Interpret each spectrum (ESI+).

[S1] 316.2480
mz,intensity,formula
85.028,35,C4H5O2+
86.031,2,
144.101,1,
155.143,3,C10H19O+
257.176,8,
258.179,1,
316.248,100,C17H34NO4+ precursor
Annotation: The ion is C17H34NO4+. Likely class: Fatty Acyls. (p = 1.00). RT = 331 s

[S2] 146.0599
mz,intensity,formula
84.959,3,
91.054,4,C7H7+ loss of C2HNO
117.057,6,
118.064,80,C8H8N+ loss of CO
119.068,4,
146.060,100,C9H8NO+ precursor
Annotation: The ion is C9H8NO+. (p = 1.00). RT = 124 s

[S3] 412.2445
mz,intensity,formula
104.106,41,C5H14NO+
137.059,11,C8H9O2+
173.092,12,
173.131,11,
174.090,11,C11H12NO+
181.086,11,C10H13O3+
184.071,51,
194.018,10,
202.990,13,
209.122,12,
241.099,13,
248.903,18,
260.116,11,
262.973,11,
286.822,17,
304.099,21,
356.377,13,
368.244,11,
375.182,13,
376.182,14,
410.207,15,
412.250,100,C18H39NO7P+ precursor
Annotation: LPC 10:0, C18H38NO7P, [M+H]+; lysophosphatidylcholine by its class-specific fragments. RT = 317 s

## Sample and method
Sample origin: Homo sapiens
Instrument: maXis 4G
Preparation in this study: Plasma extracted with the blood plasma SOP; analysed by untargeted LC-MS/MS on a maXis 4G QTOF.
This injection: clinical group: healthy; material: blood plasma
Dataset: Nobel twin study blood plasma
